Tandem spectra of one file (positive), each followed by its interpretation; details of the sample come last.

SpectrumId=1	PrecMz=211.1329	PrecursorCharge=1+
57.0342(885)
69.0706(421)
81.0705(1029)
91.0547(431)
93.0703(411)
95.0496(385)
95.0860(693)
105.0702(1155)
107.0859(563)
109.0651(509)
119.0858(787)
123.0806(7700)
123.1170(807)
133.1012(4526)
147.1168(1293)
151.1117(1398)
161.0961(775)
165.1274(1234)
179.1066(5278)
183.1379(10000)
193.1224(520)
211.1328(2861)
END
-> Fragment formulas: 183.1379 C11H19O2+, 123.0806 C8H11O+. Ion formula C12H19O3+; adduct and structure open. Retention time: 8.4 min.

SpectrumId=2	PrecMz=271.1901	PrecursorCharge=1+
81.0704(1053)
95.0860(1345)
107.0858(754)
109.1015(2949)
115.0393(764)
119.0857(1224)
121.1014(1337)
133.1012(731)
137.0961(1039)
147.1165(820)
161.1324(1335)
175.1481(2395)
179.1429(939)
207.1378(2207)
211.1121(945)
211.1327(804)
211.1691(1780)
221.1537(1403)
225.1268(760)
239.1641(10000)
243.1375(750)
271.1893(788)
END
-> Ion C15H27O4+, likely [M+H]+ of C15H26O4; structure open. Retention time: 8.3 min.

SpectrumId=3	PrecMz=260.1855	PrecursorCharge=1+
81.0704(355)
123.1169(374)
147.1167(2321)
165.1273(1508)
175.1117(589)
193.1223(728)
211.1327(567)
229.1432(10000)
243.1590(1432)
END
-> Peaks explained: 243.1590 C13H23O4+, 229.1432 C12H21O4+, 165.1273 C11H17O+, 147.1167 C11H15+. Ion formula C13H26NO4+; adduct and structure open. Retention time: 8.4 min.

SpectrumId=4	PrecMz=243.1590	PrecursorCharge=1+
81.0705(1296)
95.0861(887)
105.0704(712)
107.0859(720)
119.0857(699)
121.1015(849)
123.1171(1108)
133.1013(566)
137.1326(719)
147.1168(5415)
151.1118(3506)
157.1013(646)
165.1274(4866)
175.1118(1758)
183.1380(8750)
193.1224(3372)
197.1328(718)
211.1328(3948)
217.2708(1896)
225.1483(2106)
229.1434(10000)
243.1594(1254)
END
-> Fragment formulas: 229.1434 C12H21O4+, 183.1380 C11H19O2+. Ion C13H23O4+, likely [M+H]+ of C13H22O4; structure open. Retention time: 8.4 min.

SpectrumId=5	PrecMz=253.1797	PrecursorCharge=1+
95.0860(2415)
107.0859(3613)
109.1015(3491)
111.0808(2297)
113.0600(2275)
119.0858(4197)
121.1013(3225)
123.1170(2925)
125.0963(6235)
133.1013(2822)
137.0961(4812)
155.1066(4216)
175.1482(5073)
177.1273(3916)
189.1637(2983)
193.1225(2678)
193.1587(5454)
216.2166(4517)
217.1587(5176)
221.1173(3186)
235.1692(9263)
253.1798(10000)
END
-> Main product ions: 235.1692 C15H23O2+, 125.0963 C8H13O+. Ion formula C15H25O3+; adduct and structure open. Retention time: 8.3 min.

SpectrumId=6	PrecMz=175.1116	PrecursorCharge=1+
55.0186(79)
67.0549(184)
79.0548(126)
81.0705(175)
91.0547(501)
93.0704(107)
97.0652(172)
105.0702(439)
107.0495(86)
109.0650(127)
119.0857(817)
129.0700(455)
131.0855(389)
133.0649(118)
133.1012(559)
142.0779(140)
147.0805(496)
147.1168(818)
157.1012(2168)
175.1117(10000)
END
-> Fragment formulas: 157.1012 C12H13+, 147.1168 C11H15+, 147.0805 C10H11O+, 133.1012 C10H13+, 119.0857 C9H11+, 91.0547 C7H7+. Ion formula C12H15O+; adduct and structure open. May be an in-source fragment. Retention time: 8.4 min.

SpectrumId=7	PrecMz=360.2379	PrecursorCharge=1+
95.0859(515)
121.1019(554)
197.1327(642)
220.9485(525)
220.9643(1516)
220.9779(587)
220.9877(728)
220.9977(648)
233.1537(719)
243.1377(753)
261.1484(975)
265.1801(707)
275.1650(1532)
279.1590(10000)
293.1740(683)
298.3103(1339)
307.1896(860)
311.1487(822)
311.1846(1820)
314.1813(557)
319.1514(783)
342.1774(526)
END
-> Peaks explained: 279.1590 C16H23O4+, 275.1650 C17H23O3+, 265.1801 C16H25O3+, 261.1484 C16H21O3+, 243.1377 C16H19O2+, 233.1537 C15H21O2+. Ion C18H34NO6+, likely [M+NH4]+ of C18H30O6; structure open. Retention time: 8.5 min.

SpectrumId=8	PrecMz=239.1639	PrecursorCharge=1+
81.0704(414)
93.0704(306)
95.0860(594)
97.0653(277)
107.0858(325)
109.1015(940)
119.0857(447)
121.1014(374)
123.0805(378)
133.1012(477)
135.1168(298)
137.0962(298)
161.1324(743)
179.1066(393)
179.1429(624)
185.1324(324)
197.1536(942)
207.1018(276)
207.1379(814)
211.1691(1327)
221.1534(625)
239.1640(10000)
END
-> Peaks explained: 211.1691 C13H23O2+, 197.1536 C12H21O2+, 109.1015 C8H13+. Ion formula C14H23O3+; adduct and structure open. Retention time: 8.4 min.

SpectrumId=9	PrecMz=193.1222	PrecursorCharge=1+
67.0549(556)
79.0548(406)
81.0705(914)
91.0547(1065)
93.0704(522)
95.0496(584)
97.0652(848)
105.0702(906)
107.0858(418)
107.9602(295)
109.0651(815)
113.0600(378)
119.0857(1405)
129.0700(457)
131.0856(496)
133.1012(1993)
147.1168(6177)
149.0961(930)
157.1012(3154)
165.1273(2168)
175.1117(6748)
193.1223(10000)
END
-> Assigned ions: 175.1117 C12H15O+, 147.1168 C11H15+. Ion formula C12H17O2+; adduct and structure open. Retention time: 8.4 min.

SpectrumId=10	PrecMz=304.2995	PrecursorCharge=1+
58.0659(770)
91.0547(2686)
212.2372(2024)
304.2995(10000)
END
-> Main product ions: 212.2372 C14H30N+, 91.0547 C7H7+, 58.0659 C3H8N+. Benzododecinium, CCCCCCCCCCCC[N+](C)(C)Cc1ccccc1 or a close isomer (C21H38N, [M]+). Likely class: Benzene and substituted derivatives. Retention time: 8.5 min.
Chance of each structure for C21H38N [M]+: Benzododecinium, CCCCCCCCCCCC[N+](C)(C)Cc1ccccc1, p=48% | something else, p=52%

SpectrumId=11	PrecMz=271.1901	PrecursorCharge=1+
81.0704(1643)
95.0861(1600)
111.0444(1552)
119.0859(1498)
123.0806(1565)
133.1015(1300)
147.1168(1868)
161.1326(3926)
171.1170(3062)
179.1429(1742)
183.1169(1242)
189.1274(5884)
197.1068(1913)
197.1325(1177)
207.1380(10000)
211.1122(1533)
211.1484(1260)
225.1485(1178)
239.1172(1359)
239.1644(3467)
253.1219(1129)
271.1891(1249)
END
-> Assigned ions: 239.1644 C14H23O3+, 207.1380 C13H19O2+, 189.1274 C13H17O+, 171.1170 C13H15+, 161.1326 C12H17+, 147.1168 C11H15+. Ion C15H27O4+, likely [M+H]+ of C15H26O4; structure open. Retention time: 8.4 min.

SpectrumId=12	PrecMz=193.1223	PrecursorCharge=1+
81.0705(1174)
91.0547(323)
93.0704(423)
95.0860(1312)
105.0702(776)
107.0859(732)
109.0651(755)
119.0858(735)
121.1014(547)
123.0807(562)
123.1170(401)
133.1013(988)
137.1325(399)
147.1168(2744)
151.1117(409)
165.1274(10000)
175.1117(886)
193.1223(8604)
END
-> Assigned ions: 165.1274 C11H17O+, 147.1168 C11H15+. Ion formula C12H17O2+; adduct and structure open. Retention time: 8.3 min.

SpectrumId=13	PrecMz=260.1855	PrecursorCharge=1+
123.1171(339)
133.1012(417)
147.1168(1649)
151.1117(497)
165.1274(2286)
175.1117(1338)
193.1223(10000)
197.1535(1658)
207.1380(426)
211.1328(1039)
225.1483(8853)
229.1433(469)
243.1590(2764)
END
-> Assigned ions: 225.1483 C13H21O3+, 193.1223 C12H17O2+. Ion formula C13H26NO4+; adduct and structure open. Retention time: 8.3 min.

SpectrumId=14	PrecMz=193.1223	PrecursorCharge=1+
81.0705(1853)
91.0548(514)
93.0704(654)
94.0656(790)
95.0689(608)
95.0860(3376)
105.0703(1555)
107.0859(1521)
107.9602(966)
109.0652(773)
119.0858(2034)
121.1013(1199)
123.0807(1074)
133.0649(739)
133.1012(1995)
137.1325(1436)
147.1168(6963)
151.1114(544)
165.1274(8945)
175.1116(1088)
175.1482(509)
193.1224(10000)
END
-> Main product ions: 165.1274 C11H17O+, 147.1168 C11H15+, 119.0858 C9H11+, 95.0860 C7H11+. Ion formula C12H17O2+; adduct and structure open. Retention time: 8.5 min.

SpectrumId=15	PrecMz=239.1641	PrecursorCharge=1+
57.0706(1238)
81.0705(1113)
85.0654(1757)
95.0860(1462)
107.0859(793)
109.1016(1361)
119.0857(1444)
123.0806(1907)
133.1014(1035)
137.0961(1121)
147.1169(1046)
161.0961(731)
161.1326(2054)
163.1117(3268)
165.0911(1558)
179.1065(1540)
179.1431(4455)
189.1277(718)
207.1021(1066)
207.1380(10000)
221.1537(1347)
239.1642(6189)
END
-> Fragments: 207.1380 C13H19O2+, 179.1431 C12H19O+, 163.1117 C11H15O+, 161.1326 C12H17+, 123.0806 C8H11O+, 85.0654 C5H9O+. Level 3: related to the [M+H]+ ion of Methyl jasmonate, CCC=CCC1C(=O)CCC1CC(=O)OC, with +CH2 (+14.0157 Da). Formula C14H22O3, [M+H]+. Likely change: one more CH2 (methylated form or homolog). Treat the relationship as a lead only. Co-elutes with scan 11, which gives this ion as a fragment: possibly formed in the source. Retention time: 8.5 min.

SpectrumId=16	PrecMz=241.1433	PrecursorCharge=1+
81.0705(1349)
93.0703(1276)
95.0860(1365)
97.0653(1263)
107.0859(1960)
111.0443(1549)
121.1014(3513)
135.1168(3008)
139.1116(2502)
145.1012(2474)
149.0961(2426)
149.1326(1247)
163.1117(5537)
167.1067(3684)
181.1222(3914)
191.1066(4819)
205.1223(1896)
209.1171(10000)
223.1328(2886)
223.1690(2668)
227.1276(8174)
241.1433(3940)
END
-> Peaks explained: 227.1276 C12H19O4+, 209.1171 C12H17O3+, 191.1066 C12H15O2+, 181.1222 C11H17O2+, 167.1067 C10H15O2+, 163.1117 C11H15O+. Ion formula C13H21O4+; adduct and structure open. Retention time: 8.3 min.

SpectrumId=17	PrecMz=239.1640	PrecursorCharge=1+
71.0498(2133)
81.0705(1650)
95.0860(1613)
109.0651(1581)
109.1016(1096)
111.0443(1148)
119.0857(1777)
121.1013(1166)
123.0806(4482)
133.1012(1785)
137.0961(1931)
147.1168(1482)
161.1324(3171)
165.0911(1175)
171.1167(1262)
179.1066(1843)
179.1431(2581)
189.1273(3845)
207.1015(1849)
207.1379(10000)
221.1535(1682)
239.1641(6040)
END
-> Peaks explained: 207.1379 C13H19O2+, 123.0806 C8H11O+. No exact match. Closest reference: Methyl jasmonate, CCC=CCC1C(=O)CCC1CC(=O)OC ([M+H]+ 225.1485), shifted by +14.0157 (+CH2). Formula C14H22O3, [M+H]+. The formula is firmer than the structure. Retention time: 8.3 min.

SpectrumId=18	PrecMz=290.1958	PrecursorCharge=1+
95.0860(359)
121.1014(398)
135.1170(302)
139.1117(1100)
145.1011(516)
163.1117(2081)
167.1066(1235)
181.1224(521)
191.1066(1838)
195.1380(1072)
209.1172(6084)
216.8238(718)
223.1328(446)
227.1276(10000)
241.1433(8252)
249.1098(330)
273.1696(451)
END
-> Main product ions: 241.1433 C13H21O4+, 227.1276 C12H19O4+, 209.1172 C12H17O3+, 163.1117 C11H15O+. Ion formula C14H28NO5+; adduct and structure open. Retention time: 8.2 min.

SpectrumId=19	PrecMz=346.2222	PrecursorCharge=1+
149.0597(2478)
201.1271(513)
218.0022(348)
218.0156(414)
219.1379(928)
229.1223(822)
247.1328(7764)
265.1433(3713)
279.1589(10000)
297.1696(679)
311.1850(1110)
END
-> Assigned ions: 311.1850 C17H27O5+, 279.1589 C16H23O4+, 265.1433 C15H21O4+, 247.1328 C15H19O3+, 219.1379 C14H19O2+, 149.0597 C9H9O2+. Ion formula C17H32NO6+; adduct and structure open. Retention time: 8.3 min.

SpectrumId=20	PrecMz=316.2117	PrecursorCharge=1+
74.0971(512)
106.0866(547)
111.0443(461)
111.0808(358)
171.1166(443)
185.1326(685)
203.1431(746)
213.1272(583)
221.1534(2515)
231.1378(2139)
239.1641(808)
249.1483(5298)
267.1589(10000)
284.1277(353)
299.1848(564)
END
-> Assigned ions: 267.1589 C15H23O4+, 249.1483 C15H21O3+. Ion formula C16H30NO5+; adduct and structure open. Retention time: 8.3 min.

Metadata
Source given for the study: environmental samples
Extract: PPL solid-phase extraction
Material: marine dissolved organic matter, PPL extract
Method: laboratory 8
Study: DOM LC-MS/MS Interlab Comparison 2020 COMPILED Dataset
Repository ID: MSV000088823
